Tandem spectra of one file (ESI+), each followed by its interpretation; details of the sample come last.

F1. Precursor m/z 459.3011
+++, over 25%: 291.114 [C16H20O3P+]	235.052 [C12H12O3P+]	347.176 [C20H28O3P+]
++, 5 to 25%: 292.119	348.182	236.054
+, up to 5%: 159.021 [C6H8O3P+]	403.240	147.116	349.181
-> C28H44O3P+; most likely C28H43O3P as [M+H]+. No structure assigned. Class: Benzene and substituted derivatives. Estimated probability 0.91. Retention 8.5 min.
Structure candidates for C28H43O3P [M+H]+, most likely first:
- bis(2,4-ditert-butylphenyl) hydrogen phosphite, CC(C)(C)c1ccc(OP(O)Oc2ccc(C(C)(C)C)cc2C(C)(C)C)c(C(C)(C)C)c1 0.49
- bis(3,5-ditert-butylphenyl) hydrogen phosphite, CC(C)(C)c1cc(OP(O)Oc2cc(C(C)(C)C)cc(C(C)(C)C)c2)cc(C(C)(C)C)c1 0.03
- bis(3,4-ditert-butylphenyl) hydrogen phosphite, CC(C)(C)c1ccc(OP(O)Oc2ccc(C(C)(C)C)c(C(C)(C)C)c2)cc1C(C)(C)C 0.03
- none of these 0.45

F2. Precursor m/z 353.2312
+++, over 25%: 229.195 [C17H25+]	289.217 [C19H29O2+]	271.205 [C19H27O+]	149.133 [C11H17+]	175.149 [C13H19+]	147.116 [C11H15+]	173.134	221.153 [C14H21O2+]	193.124	337.144	121.102 [C9H13+]	171.119	189.163	161.133 [C12H17+]	290.220
++, 5 to 25%: 187.148 [C14H19+]	133.102 [C10H13+]	219.139 [C14H19O2+]	119.087	231.175 [C16H23O+]	145.105	299.204
-> C20H33O5+; most likely C20H32O5 as [M+H]+. No structure assigned. Estimated probability 0.97. Retention 4.7 min.

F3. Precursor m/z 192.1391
+++, over 25%: 119.050 [C8H7O+]
++, 5 to 25%: 120.054	109.065 [C7H9O+]	118.068
+, up to 5%: 135.029	110.070	95.091	100.080	107.049 [C7H7O+]	119.023	150.977	135.071	140.083	117.073	133.104	175.007	147.089
-> Composition C12H18NO+; not identified further. Class: Benzene and substituted derivatives. Estimated probability 1.00. Retention 4.4 min.

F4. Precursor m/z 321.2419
+++, over 25%: 173.132 [C13H17+]	147.118 [C11H15+]	161.132 [C12H17+]	145.102 [C11H13+]	187.149 [C14H19+]	275.236	119.087	133.102	105.072	159.118 [C12H15+]	131.086 [C10H11+]	189.163 [C14H21+]	163.148 [C12H19+]	175.148 [C13H19+]	121.102 [C9H13+]	149.135	95.088
++, 5 to 25%: 201.161	107.087 [C8H11+]	183.115	174.136	109.104
-> Composition C20H33O3+; not identified further. Estimated probability 1.00. Retention 4.6 min.

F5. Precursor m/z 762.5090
+++, over 25%: 762.508 [precursor]
+, up to 5%: 617.394	184.074 [C5H15NO4P+]	760.494	395.260 [C26H35O3+]	447.294	508.343
-> Precursor ion composition C43H73NO8P+; no structure assigned. Retention 5.8 min.

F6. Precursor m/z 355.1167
+++, over 25%: 239.071 [C15H11O3+]	281.081 [C17H13O4+]
++, 5 to 25%: 114.128	249.090 [C17H13O2+]	282.084	266.056	240.074	309.110	308.105 [C19H16O4+•]	279.099	277.086 [C18H13O3+]	267.099	253.082	294.087	120.082	207.084	355.119 [precursor]	233.165	263.072 [C17H11O3+]	235.071	238.066	220.097
-> C20H19O6+; most likely C20H18O6 as [M+H]+. No structure assigned. Estimated probability 0.95. Retention 3.7 min.
Structure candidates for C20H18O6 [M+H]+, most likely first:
- Viridiol, COC1C(O)c2coc3c2C(C)(c2ccc4c(c2C3=O)CCC4=O)C1O 0.38
- B-norviridiol lactone, COC1C(O)c2coc(=O)c3c2C(C)(c2ccc4c(c2-3)CCC4=O)C1O 0.06
- none of these 0.56

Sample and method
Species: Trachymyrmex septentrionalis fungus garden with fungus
Mass spectrometer: maXis
Study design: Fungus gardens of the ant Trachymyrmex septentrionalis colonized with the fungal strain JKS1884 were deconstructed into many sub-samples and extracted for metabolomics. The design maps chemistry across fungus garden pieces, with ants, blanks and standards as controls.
Extract: dichloromethane-methanol 2:1
Strain: JKS1884
Material: fungus garden
Method: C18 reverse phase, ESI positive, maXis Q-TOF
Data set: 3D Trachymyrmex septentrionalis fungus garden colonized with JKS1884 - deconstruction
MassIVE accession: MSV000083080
